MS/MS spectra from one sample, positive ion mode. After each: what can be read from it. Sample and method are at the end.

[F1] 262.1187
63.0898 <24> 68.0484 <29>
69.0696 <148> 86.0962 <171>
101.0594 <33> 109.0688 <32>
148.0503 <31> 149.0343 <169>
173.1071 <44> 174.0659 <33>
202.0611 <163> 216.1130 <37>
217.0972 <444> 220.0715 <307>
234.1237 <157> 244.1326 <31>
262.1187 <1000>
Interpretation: Neutral formula C13H15N3O3 ([M+H]+); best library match Imazapyr, SMILES CC(C)C1(C)N=C(c2ncccc2C(=O)O)NC1=O. Eluted at 3.5 min.
Peaks: 262.1187 precursor | 234.1237 C12H16N3O2+ | 220.0715 C10H10N3O3+ | 217.0972 C12H13N2O2+ | 216.1130 C12H14N3O+ | 202.0611 C10H8N3O2+ | 174.0659 C9H8N3O+ | 173.1071 C11H13N2+ | 149.0343 C7H5N2O2+ | 148.0503 C7H6N3O+ | 86.0962 C5H12N+ | 69.0696 C5H9+

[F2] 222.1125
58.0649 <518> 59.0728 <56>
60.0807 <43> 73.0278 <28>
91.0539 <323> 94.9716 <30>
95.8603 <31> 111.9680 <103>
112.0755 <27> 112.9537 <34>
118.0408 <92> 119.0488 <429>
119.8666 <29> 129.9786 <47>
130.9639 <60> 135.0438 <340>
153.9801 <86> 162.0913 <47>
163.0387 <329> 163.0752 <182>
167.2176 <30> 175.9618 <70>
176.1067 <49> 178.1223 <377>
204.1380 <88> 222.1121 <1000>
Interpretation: Ion formula C12H16NO3+; adduct and structure open. Eluted at 3.3 min.
Peaks: 222.1121 precursor | 178.1223 C11H16NO+ | 176.1067 C11H14NO+ | 163.0752 C10H11O2+ | 163.0387 C9H7O3+ | 162.0913 C10H12NO+ | 135.0438 C8H7O2+ | 119.0488 C8H7O+ | 118.0408 C8H6O+• | 112.0755 C6H10NO+ | 91.0539 C7H7+ | 73.0278 C3H5O2+ | 60.0807 C3H10N+ | 58.0649 C3H8N+

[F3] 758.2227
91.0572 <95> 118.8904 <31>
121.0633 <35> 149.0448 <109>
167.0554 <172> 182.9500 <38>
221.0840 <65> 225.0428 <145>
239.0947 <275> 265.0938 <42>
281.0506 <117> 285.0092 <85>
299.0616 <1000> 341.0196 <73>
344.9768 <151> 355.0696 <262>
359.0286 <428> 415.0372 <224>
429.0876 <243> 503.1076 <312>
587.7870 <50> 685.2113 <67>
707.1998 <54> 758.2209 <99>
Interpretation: No annotation. Eluted at 3.3 min.

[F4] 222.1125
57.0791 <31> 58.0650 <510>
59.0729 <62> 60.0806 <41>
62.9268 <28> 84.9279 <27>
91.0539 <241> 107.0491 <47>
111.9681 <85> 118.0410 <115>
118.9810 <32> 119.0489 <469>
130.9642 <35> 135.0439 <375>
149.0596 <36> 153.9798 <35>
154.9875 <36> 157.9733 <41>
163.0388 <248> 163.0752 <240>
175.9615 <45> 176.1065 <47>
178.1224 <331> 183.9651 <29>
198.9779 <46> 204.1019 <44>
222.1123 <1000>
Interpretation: Ion formula C12H16NO3+; adduct and structure open. Eluted at 3.4 min.
Peaks: 222.1123 precursor | 204.1019 C12H14NO2+ | 178.1224 C11H16NO+ | 176.1065 C11H14NO+ | 163.0752 C10H11O2+ | 163.0388 C9H7O3+ | 149.0596 C9H9O2+ | 135.0439 C8H7O2+ | 119.0489 C8H7O+ | 118.0410 C8H6O+• | 107.0491 C7H7O+ | 91.0539 C7H7+ | 60.0806 C3H10N+ | 58.0650 C3H8N+

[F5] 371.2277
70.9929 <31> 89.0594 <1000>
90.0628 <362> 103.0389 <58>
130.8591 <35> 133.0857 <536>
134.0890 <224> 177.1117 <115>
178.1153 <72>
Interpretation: C16H34O9, seen as [M+H]+; assigned to Octaethylene glycol, OCCOCCOCCOCCOCCOCCOCCOCCO. Class: Organooxygen compounds. Eluted at 3.3 min.
Structure candidates for C16H34O9 [M+H]+, most likely first: Octaethylene glycol, OCCOCCOCCOCCOCCOCCOCCOCCO: 0.90 | none of these: 0.10
Peaks: 177.1117 C8H17O4+ (*CCOCCOCCOCCO) | 133.0857 C6H13O3+ (*CCOCCOCCO) | 103.0389 C4H7O3+ | 89.0594 C4H9O2+ (*CCOCCO)

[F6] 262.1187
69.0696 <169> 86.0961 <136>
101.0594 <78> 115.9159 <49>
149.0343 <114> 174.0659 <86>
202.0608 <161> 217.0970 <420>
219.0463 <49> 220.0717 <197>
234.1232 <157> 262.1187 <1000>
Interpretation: Putatively Imazapyr (C13H15N3O3, [M+H]+): CC(C)C1(C)N=C(c2ncccc2C(=O)O)NC1=O. Eluted at 3.4 min.
Peaks: 262.1187 precursor | 234.1232 C12H16N3O2+ | 220.0717 C10H10N3O3+ | 217.0970 C12H13N2O2+ | 202.0608 C10H8N3O2+ | 149.0343 C7H5N2O2+ | 86.0961 C5H12N+ | 69.0696 C5H9+

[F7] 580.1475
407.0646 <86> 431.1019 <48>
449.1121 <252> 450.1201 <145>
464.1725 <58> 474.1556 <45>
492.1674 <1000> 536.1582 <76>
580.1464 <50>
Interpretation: No annotation. Eluted at 3.9 min.

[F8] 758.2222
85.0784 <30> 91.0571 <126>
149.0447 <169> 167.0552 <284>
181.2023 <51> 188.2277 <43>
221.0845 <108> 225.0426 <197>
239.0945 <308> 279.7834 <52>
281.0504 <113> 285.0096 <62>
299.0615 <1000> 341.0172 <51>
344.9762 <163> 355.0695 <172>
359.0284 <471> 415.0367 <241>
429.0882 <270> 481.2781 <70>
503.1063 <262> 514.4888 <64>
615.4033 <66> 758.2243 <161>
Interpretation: Unassigned. Eluted at 3.8 min.

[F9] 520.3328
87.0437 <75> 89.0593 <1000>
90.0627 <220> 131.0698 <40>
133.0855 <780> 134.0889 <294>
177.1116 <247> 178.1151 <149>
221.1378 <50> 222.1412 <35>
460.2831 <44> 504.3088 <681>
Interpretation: C22H46O12, seen as [M+NH4]+; assigned to undecaethylene glycol, OCCOCCOCCOCCOCCOCCOCCOCCOCCOCCOCCO. Class: Organooxygen compounds. Eluted at 3.9 min.
Structure candidates for C22H46O12 [M+NH4]+, most likely first: undecaethylene glycol, OCCOCCOCCOCCOCCOCCOCCOCCOCCOCCOCCO: 0.91 | none of these: 0.09
Peaks: 221.1378 C10H21O5+ (*CCOCCOCCOCCOCCO) | 177.1116 C8H17O4+ (*CCOCCOCCOCCO) | 133.0855 C6H13O3+ (*CCOCCOCCO) | 131.0698 C6H11O3+ | 89.0593 C4H9O2+ (*CCOCCO) | 87.0437 C4H7O2+

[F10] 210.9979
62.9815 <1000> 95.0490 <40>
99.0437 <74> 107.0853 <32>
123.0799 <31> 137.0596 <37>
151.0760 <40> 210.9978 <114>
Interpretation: No confident match or formula. Eluted at 3.4 min.

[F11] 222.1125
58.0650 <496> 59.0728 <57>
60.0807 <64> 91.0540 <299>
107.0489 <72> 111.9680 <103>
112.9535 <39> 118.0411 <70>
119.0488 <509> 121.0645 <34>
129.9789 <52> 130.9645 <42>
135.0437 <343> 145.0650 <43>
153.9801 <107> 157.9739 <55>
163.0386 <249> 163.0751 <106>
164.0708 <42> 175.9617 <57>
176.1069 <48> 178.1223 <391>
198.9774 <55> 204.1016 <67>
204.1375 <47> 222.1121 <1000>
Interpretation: Ion formula C12H16NO3+; adduct and structure open. Eluted at 3.6 min.
Peaks: 222.1121 precursor | 204.1016 C12H14NO2+ | 178.1223 C11H16NO+ | 176.1069 C11H14NO+ | 164.0708 C9H10NO2+ | 163.0751 C10H11O2+ | 163.0386 C9H7O3+ | 145.0650 C10H9O+ | 135.0437 C8H7O2+ | 121.0645 C8H9O+ | 119.0488 C8H7O+ | 118.0411 C8H6O+• | 107.0489 C7H7O+ | 91.0540 C7H7+ | 60.0807 C3H10N+ | 58.0650 C3H8N+

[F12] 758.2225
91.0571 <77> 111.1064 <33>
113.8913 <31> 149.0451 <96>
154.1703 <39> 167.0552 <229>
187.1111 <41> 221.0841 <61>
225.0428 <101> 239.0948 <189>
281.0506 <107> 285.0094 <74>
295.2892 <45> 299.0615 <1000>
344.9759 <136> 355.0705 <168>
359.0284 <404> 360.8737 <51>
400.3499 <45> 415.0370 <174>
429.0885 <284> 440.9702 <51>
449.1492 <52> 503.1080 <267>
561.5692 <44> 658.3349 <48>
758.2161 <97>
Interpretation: Unknown. Eluted at 3.5 min.

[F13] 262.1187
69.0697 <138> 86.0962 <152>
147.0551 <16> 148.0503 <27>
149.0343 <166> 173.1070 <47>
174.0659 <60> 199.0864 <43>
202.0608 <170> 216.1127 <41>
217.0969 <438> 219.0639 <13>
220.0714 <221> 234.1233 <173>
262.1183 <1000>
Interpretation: C13H15N3O3, seen as [M+H]+. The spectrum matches Imazapyr, CC(C)C1(C)N=C(c2ncccc2C(=O)O)NC1=O (MSI level 2). Eluted at 3.7 min.
Peaks: 262.1183 precursor | 234.1233 C12H16N3O2+ | 220.0714 C10H10N3O3+ | 217.0969 C12H13N2O2+ | 216.1127 C12H14N3O+ | 202.0608 C10H8N3O2+ | 199.0864 C12H11N2O+ | 174.0659 C9H8N3O+ | 173.1070 C11H13N2+ | 149.0343 C7H5N2O2+ | 148.0503 C7H6N3O+ | 147.0551 C8H7N2O+ | 86.0962 C5H12N+ | 69.0697 C5H9+

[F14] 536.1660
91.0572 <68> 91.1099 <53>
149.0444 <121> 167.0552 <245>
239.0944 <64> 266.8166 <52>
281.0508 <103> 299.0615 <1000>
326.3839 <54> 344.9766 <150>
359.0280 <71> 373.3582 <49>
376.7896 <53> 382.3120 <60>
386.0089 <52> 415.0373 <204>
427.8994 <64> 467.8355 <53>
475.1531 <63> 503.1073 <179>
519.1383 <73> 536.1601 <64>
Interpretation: No annotation. Eluted at 3.3 min.

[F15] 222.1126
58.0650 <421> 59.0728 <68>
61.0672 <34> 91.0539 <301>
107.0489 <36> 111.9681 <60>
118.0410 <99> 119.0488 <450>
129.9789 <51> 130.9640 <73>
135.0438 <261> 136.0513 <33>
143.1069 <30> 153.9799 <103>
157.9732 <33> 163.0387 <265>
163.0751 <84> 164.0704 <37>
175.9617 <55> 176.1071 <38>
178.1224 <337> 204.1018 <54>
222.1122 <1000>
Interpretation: Ion formula C12H16NO3+; adduct and structure open. Eluted at 3.5 min.
Peaks: 222.1122 precursor | 204.1018 C12H14NO2+ | 178.1224 C11H16NO+ | 176.1071 C11H14NO+ | 164.0704 C9H10NO2+ | 163.0751 C10H11O2+ | 163.0387 C9H7O3+ | 135.0438 C8H7O2+ | 119.0488 C8H7O+ | 118.0410 C8H6O+• | 107.0489 C7H7O+ | 91.0539 C7H7+ | 58.0650 C3H8N+

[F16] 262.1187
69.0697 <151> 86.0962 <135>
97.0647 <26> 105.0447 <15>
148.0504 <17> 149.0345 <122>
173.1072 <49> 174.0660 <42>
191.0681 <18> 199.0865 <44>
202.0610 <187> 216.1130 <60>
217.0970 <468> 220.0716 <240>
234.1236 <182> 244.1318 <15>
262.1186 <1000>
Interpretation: C13H15N3O3, seen as [M+H]+. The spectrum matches Imazapyr, CC(C)C1(C)N=C(c2ncccc2C(=O)O)NC1=O (MSI level 2). Eluted at 3.6 min.
Peaks: 262.1186 precursor | 234.1236 C12H16N3O2+ | 220.0716 C10H10N3O3+ | 217.0970 C12H13N2O2+ | 216.1130 C12H14N3O+ | 202.0610 C10H8N3O2+ | 199.0865 C12H11N2O+ | 174.0660 C9H8N3O+ | 173.1072 C11H13N2+ | 149.0345 C7H5N2O2+ | 148.0504 C7H6N3O+ | 105.0447 C6H5N2+ | 97.0647 C6H9O+ | 86.0962 C5H12N+ | 69.0697 C5H9+

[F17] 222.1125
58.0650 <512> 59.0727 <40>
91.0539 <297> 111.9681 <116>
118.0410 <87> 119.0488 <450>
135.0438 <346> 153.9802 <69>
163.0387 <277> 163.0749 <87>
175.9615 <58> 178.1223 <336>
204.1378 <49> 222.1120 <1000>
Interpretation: Ion formula C12H16NO3+; adduct and structure open. Eluted at 3.7 min.
Peaks: 222.1120 precursor | 178.1223 C11H16NO+ | 163.0749 C10H11O2+ | 163.0387 C9H7O3+ | 135.0438 C8H7O2+ | 119.0488 C8H7O+ | 118.0410 C8H6O+• | 91.0539 C7H7+ | 58.0650 C3H8N+

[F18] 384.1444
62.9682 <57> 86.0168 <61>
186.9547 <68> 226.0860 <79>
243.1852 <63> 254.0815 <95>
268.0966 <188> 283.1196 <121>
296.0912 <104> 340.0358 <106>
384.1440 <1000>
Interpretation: No confident match or formula. Eluted at 3.8 min.

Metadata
MS platform: Orbitrap Fusion Lumos
Run type: blank
Method: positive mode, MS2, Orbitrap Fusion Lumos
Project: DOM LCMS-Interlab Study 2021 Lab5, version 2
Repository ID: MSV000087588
